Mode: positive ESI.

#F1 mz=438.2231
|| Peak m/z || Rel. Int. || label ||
|| 438.224 || 29 || C21H32N3O7+ precursor ||
|| 420.212 || 10 || C21H30N3O6+ (loss of H2O) ||
|| 402.202 || 9 || C21H28N3O5+ (loss of 2 H2O) ||
|| 392.219 || 4 ||  ||
|| 288.119 || 8 || C11H18N3O6+ ||
|| 270.108 || 36 || C11H16N3O5+ ||
|| 252.097 || 100 || C11H14N3O4+ ||
|| 234.086 || 7 || C11H12N3O3+ ||
|| 224.103 || 13 || C10H14N3O3+ ||
|| 222.087 || 8 || C10H12N3O3+ ||
|| 206.092 || 35 || C10H12N3O2+ ||
|| 180.076 || 8 || C8H10N3O2+ ||
|| 136.055 || 3 ||  ||
|| 133.101 || 13 || C10H13+ ||
|| 63.093 || 3 ||  ||
What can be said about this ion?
Ion formula probably C21H32N3O7+. Retention time: 3.6 min.

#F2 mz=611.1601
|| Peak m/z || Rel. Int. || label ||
|| 575.137 || 4 ||  ||
|| 557.128 || 7 || C27H25O13+ (loss of 3 H2O) ||
|| 539.117 || 4 || C27H23O12+ (loss of H8O4) ||
|| 527.117 || 4 ||  ||
|| 497.106 || 7 || C25H21O11+ ||
|| 473.107 || 19 || C23H21O11+ ||
|| 455.096 || 9 ||  ||
|| 449.107 || 14 || C21H21O11+ ||
|| 443.097 || 11 || C22H19O10+ ||
|| 437.086 || 8 ||  ||
|| 425.085 || 12 ||  ||
|| 419.075 || 5 ||  ||
|| 407.075 || 5 ||  ||
|| 395.076 || 14 ||  ||
|| 371.075 || 8 || C19H15O8+ ||
|| 353.064 || 9 ||  ||
|| 341.065 || 13 || C18H13O7+ ||
|| 329.066 || 5 || C17H13O7+ ||
|| 323.054 || 4 ||  ||
|| 311.054 || 4 ||  ||
|| 287.055 || 100 || C15H11O6+ ||
|| 85.029 || 6 || C4H5O2+ ||
What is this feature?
The ion is C27H31O16+. Retention time: 3.6 min.

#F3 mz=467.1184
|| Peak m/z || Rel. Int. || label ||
|| 431.096 || 9 || C21H19O10+ (loss of 2 H2O) ||
|| 413.085 || 10 || C21H17O9+ (loss of 3 H2O) ||
|| 383.076 || 13 || C20H15O8+ (loss of CH8O4) ||
|| 337.378 || 6 ||  ||
|| 337.341 || 8 ||  ||
|| 329.065 || 37 || C17H13O7+ ||
|| 317.065 || 7 || C16H13O7+ ||
|| 311.055 || 13 ||  ||
|| 299.054 || 15 || C16H11O6+ ||
|| 297.060 || 35 || C13H13O8+ ||
|| 279.048 || 17 ||  ||
|| 261.039 || 21 || C13H9O6+ ||
|| 249.040 || 21 || C12H9O6+ ||
|| 235.059 || 13 || C12H11O5+ ||
|| 219.029 || 37 || C11H7O5+ ||
|| 205.049 || 19 || C11H9O4+ ||
|| 195.029 || 31 || C9H7O5+ ||
|| 193.049 || 13 || C10H9O4+ ||
|| 179.034 || 32 || C9H7O4+ ||
|| 177.018 || 12 || C9H5O4+ ||
|| 153.019 || 6 || C7H5O4+ ||
|| 137.023 || 100 || C7H5O3+ ||
Annotation?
C21H23O12+; most likely C21H22O12 as [M+H]+. No structure assigned. Retention time: 3.7 min.

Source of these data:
Sample origin: Plectranthus bipinnatus
Acquired on: Orbitrap Fusion
Sample: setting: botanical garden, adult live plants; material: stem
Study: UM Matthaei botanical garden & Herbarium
